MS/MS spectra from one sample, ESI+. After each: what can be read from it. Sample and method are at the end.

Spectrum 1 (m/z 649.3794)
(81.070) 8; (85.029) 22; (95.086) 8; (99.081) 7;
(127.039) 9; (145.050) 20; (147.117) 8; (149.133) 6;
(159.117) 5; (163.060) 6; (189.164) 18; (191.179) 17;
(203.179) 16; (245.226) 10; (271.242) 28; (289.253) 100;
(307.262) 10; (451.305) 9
Ion C32H57O13+, likely [M+H]+ of C32H56O13; structure open. Likely class: Prenol lipids. (p = 0.97). Retention time: 4.8 min.
Peaks: 451.305: C26H43O6+; 307.262: C20H35O2+; 289.253: C20H33O+; 271.242: C20H31+; 245.226: C18H29+; 203.179: C15H23+; 191.179: C14H23+; 189.164: C14H21+; 163.060: C6H11O5+; 159.117: C12H15+; 149.133: C11H17+; 147.117: C11H15+; 145.050: C6H9O4+; 127.039: C6H7O3+; 99.081: C6H11O+; 95.086: C7H11+; 85.029: C4H5O2+; 81.070: C6H9+

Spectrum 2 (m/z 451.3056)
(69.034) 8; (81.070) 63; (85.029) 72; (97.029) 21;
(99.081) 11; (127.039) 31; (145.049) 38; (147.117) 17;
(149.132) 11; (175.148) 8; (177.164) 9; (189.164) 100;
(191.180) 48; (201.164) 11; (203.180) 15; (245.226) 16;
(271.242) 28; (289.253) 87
Composition C26H43O6+; not identified further. (p = 0.93). Retention time: 4.8 min.
Peaks: 289.253: C20H33O+; 271.242: C20H31+; 245.226: C18H29+; 203.180: C15H23+; 201.164: C15H21+; 191.180: C14H23+; 189.164: C14H21+; 177.164: C13H21+; 175.148: C13H19+; 149.132: C11H17+; 147.117: C11H15+; 145.049: C6H9O4+; 127.039: C6H7O3+; 99.081: C6H11O+; 97.029: C5H5O2+; 85.029: C4H5O2+; 81.070: C6H9+; 69.034: C4H5O+

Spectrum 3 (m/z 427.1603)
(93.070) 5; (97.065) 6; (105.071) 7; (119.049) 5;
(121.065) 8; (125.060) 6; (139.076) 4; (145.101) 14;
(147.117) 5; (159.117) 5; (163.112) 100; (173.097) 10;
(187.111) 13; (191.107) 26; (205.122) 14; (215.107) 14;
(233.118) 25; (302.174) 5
Composition C20H27O10+; not identified further. (p = 0.99). Retention time: 5.0 min.
Peaks: 233.118: C14H17O3+; 215.107: C14H15O2+; 205.122: C13H17O2+; 191.107: C12H15O2+; 187.111: C13H15O+; 173.097: C12H13O+; 163.112: C11H15O+; 159.117: C12H15+; 147.117: C11H15+; 145.101: C11H13+; 139.076: C8H11O2+; 125.060: C7H9O2+; 121.065: C8H9O+; 119.049: C8H7O+; 105.071: C8H9+; 97.065: C6H9O+; 93.070: C7H9+

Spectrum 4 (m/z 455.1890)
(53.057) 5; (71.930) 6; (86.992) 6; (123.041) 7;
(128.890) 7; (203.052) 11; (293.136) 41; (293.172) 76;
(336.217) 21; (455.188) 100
Ion C20H32NaO10+, likely [M+Na]+ of C20H32O10; structure open. (p = 0.96). Retention time: 5.0 min.
Ranked candidates for C20H32O10 [M+Na]+: COC1=C(OC)C(O)C(CC=C(C)COC2OC(CO)C(O)C(O)C2O)C(C)C1=O 0.13; not listed 0.87
Peaks: 455.188: C20H32NaO10+ precursor; 293.172: C15H26NaO4+; 293.136: C14H22NaO5+; 123.041: C5H8NaO2+

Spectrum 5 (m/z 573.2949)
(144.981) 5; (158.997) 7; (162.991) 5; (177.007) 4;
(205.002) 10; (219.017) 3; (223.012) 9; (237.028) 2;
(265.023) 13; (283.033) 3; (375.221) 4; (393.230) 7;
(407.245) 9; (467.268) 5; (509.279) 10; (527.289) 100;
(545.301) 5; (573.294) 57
No confident match or formula. Retention time: 5.1 min.

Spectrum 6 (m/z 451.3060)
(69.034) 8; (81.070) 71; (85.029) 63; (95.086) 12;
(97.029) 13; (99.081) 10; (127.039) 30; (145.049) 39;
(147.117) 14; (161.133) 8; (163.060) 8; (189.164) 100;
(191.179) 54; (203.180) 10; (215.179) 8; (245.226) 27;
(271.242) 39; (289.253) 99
Composition C26H43O6+; not identified further. (p = 0.93). Retention time: 5.3 min.
Peaks: 289.253: C20H33O+; 271.242: C20H31+; 245.226: C18H29+; 215.179: C16H23+; 203.180: C15H23+; 191.179: C14H23+; 189.164: C14H21+; 163.060: C6H11O5+; 161.133: C12H17+; 147.117: C11H15+; 145.049: C6H9O4+; 127.039: C6H7O3+; 99.081: C6H11O+; 97.029: C5H5O2+; 95.086: C7H11+; 85.029: C4H5O2+; 81.070: C6H9+; 69.034: C4H5O+

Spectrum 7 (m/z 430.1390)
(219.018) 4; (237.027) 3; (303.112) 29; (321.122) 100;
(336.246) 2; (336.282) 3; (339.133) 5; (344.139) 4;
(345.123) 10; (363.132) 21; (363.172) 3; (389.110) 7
Unknown. Retention time: 5.3 min.

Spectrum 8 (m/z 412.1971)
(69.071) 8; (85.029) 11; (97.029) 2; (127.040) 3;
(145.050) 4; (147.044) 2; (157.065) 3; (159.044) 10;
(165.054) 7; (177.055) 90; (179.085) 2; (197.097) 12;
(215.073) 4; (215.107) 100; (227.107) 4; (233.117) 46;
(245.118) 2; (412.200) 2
Ion C20H30NO8+, likely [M+NH4]+ of C20H26O8; structure open. (p = 0.99). Retention time: 5.3 min.
Ranked candidates for C20H26O8 [M+NH4]+: CC(C)=CCc1cc(C=CC(=O)O)ccc1OC1OC(CO)C(O)C(O)C1O (in silico) 0.16; not listed 0.84
Peaks: 412.200: C20H30NO8+ precursor; 233.117: C14H17O3+; 215.107: C14H15O2+; 197.097: C14H13O+; 177.055: C10H9O3+; 165.054: C9H9O3+; 159.044: C10H7O2+; 145.050: C6H9O4+; 85.029: C4H5O2+; 69.071: C5H9+

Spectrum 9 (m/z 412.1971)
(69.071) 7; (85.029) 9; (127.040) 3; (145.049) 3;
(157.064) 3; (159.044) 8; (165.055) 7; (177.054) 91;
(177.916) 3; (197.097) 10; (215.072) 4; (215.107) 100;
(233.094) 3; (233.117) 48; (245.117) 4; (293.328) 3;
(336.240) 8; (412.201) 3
Ion C20H30NO8+, likely [M+NH4]+ of C20H26O8; structure open. (p = 0.99). Retention time: 5.4 min.
Ranked candidates for C20H26O8 [M+NH4]+: CC(C)=CCc1cc(C=CC(=O)O)ccc1OC1OC(CO)C(O)C(O)C1O (in silico) 0.16; not listed 0.84
Peaks: 412.201: C20H30NO8+ precursor; 233.117: C14H17O3+; 215.107: C14H15O2+; 197.097: C14H13O+; 177.054: C10H9O3+; 165.055: C9H9O3+; 159.044: C10H7O2+; 85.029: C4H5O2+; 69.071: C5H9+

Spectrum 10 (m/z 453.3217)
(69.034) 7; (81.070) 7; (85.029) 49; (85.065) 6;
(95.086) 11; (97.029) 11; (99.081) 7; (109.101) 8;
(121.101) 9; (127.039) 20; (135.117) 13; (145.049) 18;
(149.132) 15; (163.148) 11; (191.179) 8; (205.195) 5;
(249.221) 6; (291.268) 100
Ion formula probably C26H45O6+. (p = 0.82). Retention time: 5.5 min.
Peaks: 291.268: C20H35O+; 249.221: C17H29O+; 205.195: C15H25+; 191.179: C14H23+; 163.148: C12H19+; 149.132: C11H17+; 145.049: C6H9O4+; 135.117: C10H15+; 127.039: C6H7O3+; 121.101: C9H13+; 109.101: C8H13+; 99.081: C6H11O+; 97.029: C5H5O2+; 95.086: C7H11+; 85.065: C5H9O+; 85.029: C4H5O2+; 81.070: C6H9+; 69.034: C4H5O+

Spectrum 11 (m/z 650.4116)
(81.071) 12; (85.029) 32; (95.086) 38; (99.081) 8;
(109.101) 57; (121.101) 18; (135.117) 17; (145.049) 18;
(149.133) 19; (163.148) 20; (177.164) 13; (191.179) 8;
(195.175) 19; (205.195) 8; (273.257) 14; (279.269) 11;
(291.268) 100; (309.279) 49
Ion C32H60NO12+, likely [M+NH4]+ of C32H56O12; structure open. (p = 0.98). Retention time: 5.5 min.
Peaks: 309.279: C20H37O2+; 291.268: C20H35O+; 279.269: C19H35O+; 273.257: C20H33+; 205.195: C15H25+; 195.175: C13H23O+; 191.179: C14H23+; 177.164: C13H21+; 163.148: C12H19+; 149.133: C11H17+; 145.049: C6H9O4+; 135.117: C10H15+; 121.101: C9H13+; 109.101: C8H13+; 99.081: C6H11O+; 95.086: C7H11+; 85.029: C4H5O2+; 81.071: C6H9+

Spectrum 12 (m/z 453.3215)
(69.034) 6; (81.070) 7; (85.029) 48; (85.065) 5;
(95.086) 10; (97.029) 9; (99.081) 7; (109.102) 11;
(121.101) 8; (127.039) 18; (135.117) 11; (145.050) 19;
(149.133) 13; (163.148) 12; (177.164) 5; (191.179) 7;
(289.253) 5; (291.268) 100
Ion formula probably C26H45O6+. (p = 0.82). Retention time: 5.5 min.
Peaks: 291.268: C20H35O+; 289.253: C20H33O+; 191.179: C14H23+; 177.164: C13H21+; 163.148: C12H19+; 149.133: C11H17+; 145.050: C6H9O4+; 135.117: C10H15+; 127.039: C6H7O3+; 121.101: C9H13+; 109.102: C8H13+; 99.081: C6H11O+; 97.029: C5H5O2+; 95.086: C7H11+; 85.065: C5H9O+; 85.029: C4H5O2+; 81.070: C6H9+; 69.034: C4H5O+

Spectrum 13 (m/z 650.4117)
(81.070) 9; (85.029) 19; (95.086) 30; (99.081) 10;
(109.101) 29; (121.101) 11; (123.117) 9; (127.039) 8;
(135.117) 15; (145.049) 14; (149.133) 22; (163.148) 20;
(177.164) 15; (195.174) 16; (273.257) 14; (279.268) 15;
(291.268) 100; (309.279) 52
Ion C32H60NO12+, likely [M+NH4]+ of C32H56O12; structure open. Likely class: Prenol lipids. (p = 0.98). Retention time: 5.5 min.
Peaks: 309.279: C20H37O2+; 291.268: C20H35O+; 279.268: C19H35O+; 273.257: C20H33+; 195.174: C13H23O+; 177.164: C13H21+; 163.148: C12H19+; 149.133: C11H17+; 145.049: C6H9O4+; 135.117: C10H15+; 127.039: C6H7O3+; 123.117: C9H15+; 121.101: C9H13+; 109.101: C8H13+; 99.081: C6H11O+; 95.086: C7H11+; 85.029: C4H5O2+; 81.070: C6H9+

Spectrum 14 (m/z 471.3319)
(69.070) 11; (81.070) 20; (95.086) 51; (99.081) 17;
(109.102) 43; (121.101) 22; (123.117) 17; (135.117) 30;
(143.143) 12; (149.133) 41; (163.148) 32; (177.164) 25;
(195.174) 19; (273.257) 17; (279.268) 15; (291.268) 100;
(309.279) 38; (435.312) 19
Composition C26H47O7+; not identified further. (p = 0.99). Retention time: 5.5 min.
Peaks: 435.312: C26H43O5+ (loss of 2 H2O); 309.279: C20H37O2+; 291.268: C20H35O+; 279.268: C19H35O+; 273.257: C20H33+; 195.174: C13H23O+; 177.164: C13H21+; 163.148: C12H19+; 149.133: C11H17+; 143.143: C9H19O+; 135.117: C10H15+; 123.117: C9H15+; 121.101: C9H13+; 109.102: C8H13+; 99.081: C6H11O+; 95.086: C7H11+; 81.070: C6H9+; 69.070: C5H9+

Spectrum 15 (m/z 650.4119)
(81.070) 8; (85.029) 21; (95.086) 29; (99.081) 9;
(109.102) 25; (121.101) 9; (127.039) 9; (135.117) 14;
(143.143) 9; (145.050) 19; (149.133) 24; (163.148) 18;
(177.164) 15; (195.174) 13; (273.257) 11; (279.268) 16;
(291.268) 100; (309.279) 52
Ion C32H60NO12+, likely [M+NH4]+ of C32H56O12; structure open. Likely class: Prenol lipids. (p = 0.98). Retention time: 5.5 min.
Peaks: 309.279: C20H37O2+; 291.268: C20H35O+; 279.268: C19H35O+; 273.257: C20H33+; 195.174: C13H23O+; 177.164: C13H21+; 163.148: C12H19+; 149.133: C11H17+; 145.050: C6H9O4+; 143.143: C9H19O+; 135.117: C10H15+; 127.039: C6H7O3+; 121.101: C9H13+; 109.102: C8H13+; 99.081: C6H11O+; 95.086: C7H11+; 85.029: C4H5O2+; 81.070: C6H9+

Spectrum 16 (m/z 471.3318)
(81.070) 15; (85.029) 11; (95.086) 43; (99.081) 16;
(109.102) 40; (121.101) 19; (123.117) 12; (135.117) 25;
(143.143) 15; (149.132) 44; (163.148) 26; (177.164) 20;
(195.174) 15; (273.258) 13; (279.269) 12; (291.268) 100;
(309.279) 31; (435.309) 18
Composition C26H47O7+; not identified further. (p = 0.99). Retention time: 5.5 min.
Peaks: 435.309: C26H43O5+ (loss of 2 H2O); 309.279: C20H37O2+; 291.268: C20H35O+; 279.269: C19H35O+; 273.258: C20H33+; 195.174: C13H23O+; 177.164: C13H21+; 163.148: C12H19+; 149.132: C11H17+; 143.143: C9H19O+; 135.117: C10H15+; 123.117: C9H15+; 121.101: C9H13+; 109.102: C8H13+; 99.081: C6H11O+; 95.086: C7H11+; 85.029: C4H5O2+; 81.070: C6H9+

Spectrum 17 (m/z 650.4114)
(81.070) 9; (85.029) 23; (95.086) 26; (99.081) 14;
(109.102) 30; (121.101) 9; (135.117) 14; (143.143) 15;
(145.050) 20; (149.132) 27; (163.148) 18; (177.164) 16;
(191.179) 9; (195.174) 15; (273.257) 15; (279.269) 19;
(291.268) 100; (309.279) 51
Ion C32H60NO12+, likely [M+NH4]+ of C32H56O12; structure open. Likely class: Prenol lipids. (p = 0.97). Retention time: 5.5 min.
Peaks: 309.279: C20H37O2+; 291.268: C20H35O+; 279.269: C19H35O+; 273.257: C20H33+; 195.174: C13H23O+; 191.179: C14H23+; 177.164: C13H21+; 163.148: C12H19+; 149.132: C11H17+; 145.050: C6H9O4+; 143.143: C9H19O+; 135.117: C10H15+; 121.101: C9H13+; 109.102: C8H13+; 99.081: C6H11O+; 95.086: C7H11+; 85.029: C4H5O2+; 81.070: C6H9+

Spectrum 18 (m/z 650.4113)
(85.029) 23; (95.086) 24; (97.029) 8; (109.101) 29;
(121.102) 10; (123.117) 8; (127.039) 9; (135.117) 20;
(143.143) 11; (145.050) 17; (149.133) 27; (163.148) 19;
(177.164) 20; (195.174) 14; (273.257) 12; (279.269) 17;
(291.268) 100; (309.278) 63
Ion C32H60NO12+, likely [M+NH4]+ of C32H56O12; structure open. Likely class: Prenol lipids. (p = 0.98). Retention time: 5.5 min.
Peaks: 309.278: C20H37O2+; 291.268: C20H35O+; 279.269: C19H35O+; 273.257: C20H33+; 195.174: C13H23O+; 177.164: C13H21+; 163.148: C12H19+; 149.133: C11H17+; 145.050: C6H9O4+; 143.143: C9H19O+; 135.117: C10H15+; 127.039: C6H7O3+; 123.117: C9H15+; 121.102: C9H13+; 109.101: C8H13+; 97.029: C5H5O2+; 95.086: C7H11+; 85.029: C4H5O2+

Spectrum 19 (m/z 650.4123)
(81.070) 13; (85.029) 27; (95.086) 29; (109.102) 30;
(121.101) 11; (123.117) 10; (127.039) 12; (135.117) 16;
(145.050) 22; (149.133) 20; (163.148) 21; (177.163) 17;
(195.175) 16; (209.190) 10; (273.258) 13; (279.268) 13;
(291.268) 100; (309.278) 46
Ion C32H60NO12+, likely [M+NH4]+ of C32H56O12; structure open. Likely class: Prenol lipids. (p = 0.97). Retention time: 5.6 min.
Peaks: 309.278: C20H37O2+; 291.268: C20H35O+; 279.268: C19H35O+; 273.258: C20H33+; 209.190: C14H25O+; 195.175: C13H23O+; 177.163: C13H21+; 163.148: C12H19+; 149.133: C11H17+; 145.050: C6H9O4+; 135.117: C10H15+; 127.039: C6H7O3+; 123.117: C9H15+; 121.101: C9H13+; 109.102: C8H13+; 95.086: C7H11+; 85.029: C4H5O2+; 81.070: C6H9+

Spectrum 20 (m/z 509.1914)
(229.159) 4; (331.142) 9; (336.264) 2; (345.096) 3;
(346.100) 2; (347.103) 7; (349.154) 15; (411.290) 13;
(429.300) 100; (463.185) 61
No confident match or formula. Retention time: 5.6 min.

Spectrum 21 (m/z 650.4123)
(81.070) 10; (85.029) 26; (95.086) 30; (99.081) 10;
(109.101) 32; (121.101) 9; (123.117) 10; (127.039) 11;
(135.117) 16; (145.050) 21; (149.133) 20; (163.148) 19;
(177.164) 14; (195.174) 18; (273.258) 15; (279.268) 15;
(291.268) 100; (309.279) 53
Ion C32H60NO12+, likely [M+NH4]+ of C32H56O12; structure open. (p = 0.98). Retention time: 5.6 min.
Peaks: 309.279: C20H37O2+; 291.268: C20H35O+; 279.268: C19H35O+; 273.258: C20H33+; 195.174: C13H23O+; 177.164: C13H21+; 163.148: C12H19+; 149.133: C11H17+; 145.050: C6H9O4+; 135.117: C10H15+; 127.039: C6H7O3+; 123.117: C9H15+; 121.101: C9H13+; 109.101: C8H13+; 99.081: C6H11O+; 95.086: C7H11+; 85.029: C4H5O2+; 81.070: C6H9+

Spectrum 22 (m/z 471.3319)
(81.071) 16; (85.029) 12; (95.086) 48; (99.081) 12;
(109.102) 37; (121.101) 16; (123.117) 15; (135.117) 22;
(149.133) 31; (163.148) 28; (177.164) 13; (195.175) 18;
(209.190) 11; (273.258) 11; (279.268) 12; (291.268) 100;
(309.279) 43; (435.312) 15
Composition C26H47O7+; not identified further. (p = 0.99). Retention time: 5.6 min.
Peaks: 435.312: C26H43O5+ (loss of 2 H2O); 309.279: C20H37O2+; 291.268: C20H35O+; 279.268: C19H35O+; 273.258: C20H33+; 209.190: C14H25O+; 195.175: C13H23O+; 177.164: C13H21+; 163.148: C12H19+; 149.133: C11H17+; 135.117: C10H15+; 123.117: C9H15+; 121.101: C9H13+; 109.102: C8H13+; 99.081: C6H11O+; 95.086: C7H11+; 85.029: C4H5O2+; 81.071: C6H9+

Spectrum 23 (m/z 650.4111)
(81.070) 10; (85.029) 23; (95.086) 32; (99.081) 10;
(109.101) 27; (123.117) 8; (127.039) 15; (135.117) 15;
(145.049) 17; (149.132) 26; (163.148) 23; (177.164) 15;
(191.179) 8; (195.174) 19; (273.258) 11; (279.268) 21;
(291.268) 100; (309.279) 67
Ion C32H60NO12+, likely [M+NH4]+ of C32H56O12; structure open. Likely class: Prenol lipids. (p = 0.98). Retention time: 5.6 min.
Peaks: 309.279: C20H37O2+; 291.268: C20H35O+; 279.268: C19H35O+; 273.258: C20H33+; 195.174: C13H23O+; 177.164: C13H21+; 163.148: C12H19+; 149.132: C11H17+; 145.049: C6H9O4+; 135.117: C10H15+; 127.039: C6H7O3+; 123.117: C9H15+; 109.101: C8H13+; 99.081: C6H11O+; 95.086: C7H11+; 85.029: C4H5O2+; 81.070: C6H9+

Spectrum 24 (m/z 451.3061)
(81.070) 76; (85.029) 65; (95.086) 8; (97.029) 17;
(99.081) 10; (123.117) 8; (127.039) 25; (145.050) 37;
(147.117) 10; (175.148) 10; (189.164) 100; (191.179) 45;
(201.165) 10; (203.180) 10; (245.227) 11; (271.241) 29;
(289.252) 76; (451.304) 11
Composition C26H43O6+; not identified further. (p = 0.93). Retention time: 5.6 min.
Peaks: 451.304: C26H43O6+ precursor; 289.252: C20H33O+; 271.241: C20H31+; 245.227: C18H29+; 203.180: C15H23+; 201.165: C15H21+; 191.179: C14H23+; 189.164: C14H21+; 175.148: C13H19+; 147.117: C11H15+; 145.050: C6H9O4+; 127.039: C6H7O3+; 123.117: C9H15+; 99.081: C6H11O+; 97.029: C5H5O2+; 95.086: C7H11+; 85.029: C4H5O2+; 81.070: C6H9+

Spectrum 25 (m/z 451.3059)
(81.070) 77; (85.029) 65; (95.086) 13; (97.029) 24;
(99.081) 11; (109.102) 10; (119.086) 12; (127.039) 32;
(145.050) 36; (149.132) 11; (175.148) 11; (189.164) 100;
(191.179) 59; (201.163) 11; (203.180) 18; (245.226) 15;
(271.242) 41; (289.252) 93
Composition C26H43O6+; not identified further. (p = 0.93). Retention time: 5.6 min.
Peaks: 289.252: C20H33O+; 271.242: C20H31+; 245.226: C18H29+; 203.180: C15H23+; 201.163: C15H21+; 191.179: C14H23+; 189.164: C14H21+; 175.148: C13H19+; 149.132: C11H17+; 145.050: C6H9O4+; 127.039: C6H7O3+; 119.086: C9H11+; 109.102: C8H13+; 99.081: C6H11O+; 97.029: C5H5O2+; 95.086: C7H11+; 85.029: C4H5O2+; 81.070: C6H9+

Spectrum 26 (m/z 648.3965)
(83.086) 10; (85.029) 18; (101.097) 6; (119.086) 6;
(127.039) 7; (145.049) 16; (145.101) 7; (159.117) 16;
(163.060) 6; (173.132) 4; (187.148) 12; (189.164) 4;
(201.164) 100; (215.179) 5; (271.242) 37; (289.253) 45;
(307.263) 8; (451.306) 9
Ion C32H58NO12+, likely [M+NH4]+ of C32H54O12; structure open. Likely class: Prenol lipids. (p = 0.99). Retention time: 5.7 min.
Peaks: 451.306: C26H43O6+; 307.263: C20H35O2+; 289.253: C20H33O+; 271.242: C20H31+; 215.179: C16H23+; 201.164: C15H21+; 189.164: C14H21+; 187.148: C14H19+; 173.132: C13H17+; 163.060: C6H11O5+; 159.117: C12H15+; 145.101: C11H13+; 145.049: C6H9O4+; 127.039: C6H7O3+; 119.086: C9H11+; 101.097: C6H13O+; 85.029: C4H5O2+; 83.086: C6H11+

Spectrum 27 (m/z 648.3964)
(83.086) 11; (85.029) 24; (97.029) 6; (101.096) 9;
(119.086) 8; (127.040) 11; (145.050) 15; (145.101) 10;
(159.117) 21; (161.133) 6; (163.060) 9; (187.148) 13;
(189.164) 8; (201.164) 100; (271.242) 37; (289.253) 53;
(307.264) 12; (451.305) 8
Ion C32H58NO12+, likely [M+NH4]+ of C32H54O12; structure open. (p = 0.99). Retention time: 5.7 min.
Peaks: 451.305: C26H43O6+; 307.264: C20H35O2+; 289.253: C20H33O+; 271.242: C20H31+; 201.164: C15H21+; 189.164: C14H21+; 187.148: C14H19+; 163.060: C6H11O5+; 161.133: C12H17+; 159.117: C12H15+; 145.101: C11H13+; 145.050: C6H9O4+; 127.040: C6H7O3+; 119.086: C9H11+; 101.096: C6H13O+; 97.029: C5H5O2+; 85.029: C4H5O2+; 83.086: C6H11+

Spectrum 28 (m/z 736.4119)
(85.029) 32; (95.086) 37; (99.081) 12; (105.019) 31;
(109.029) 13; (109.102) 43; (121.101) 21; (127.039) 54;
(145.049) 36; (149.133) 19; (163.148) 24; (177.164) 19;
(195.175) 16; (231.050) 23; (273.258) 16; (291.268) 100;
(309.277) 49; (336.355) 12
Ion C35H62NO15+, likely [M+NH4]+ of C35H58O15; structure open. Likely class: Prenol lipids. (p = 0.97). Retention time: 5.7 min.
Peaks: 291.268: C20H35O+; 273.258: C20H33+; 231.050: C9H11O7+; 195.175: C13H23O+; 177.164: C13H21+; 163.148: C12H19+; 149.133: C11H17+; 145.049: C6H9O4+; 127.039: C6H7O3+; 121.101: C9H13+; 109.102: C8H13+; 109.029: C6H5O2+; 105.019: C3H5O4+; 99.081: C6H11O+; 95.086: C7H11+; 85.029: C4H5O2+

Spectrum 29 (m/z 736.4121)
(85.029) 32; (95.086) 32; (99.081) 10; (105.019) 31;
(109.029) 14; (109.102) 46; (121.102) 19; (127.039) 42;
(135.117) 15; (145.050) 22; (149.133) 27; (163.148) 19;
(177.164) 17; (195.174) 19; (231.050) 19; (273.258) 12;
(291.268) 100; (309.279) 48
Ion C35H62NO15+, likely [M+NH4]+ of C35H58O15; structure open. (p = 0.98). Retention time: 5.7 min.
Peaks: 309.279: C20H37O2+; 291.268: C20H35O+; 273.258: C20H33+; 231.050: C9H11O7+; 195.174: C13H23O+; 177.164: C13H21+; 163.148: C12H19+; 149.133: C11H17+; 145.050: C6H9O4+; 135.117: C10H15+; 127.039: C6H7O3+; 121.102: C9H13+; 109.102: C8H13+; 109.029: C6H5O2+; 105.019: C3H5O4+; 99.081: C6H11O+; 95.086: C7H11+; 85.029: C4H5O2+

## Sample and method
Organism: Aeonium
Acquired on: Orbitrap Fusion
This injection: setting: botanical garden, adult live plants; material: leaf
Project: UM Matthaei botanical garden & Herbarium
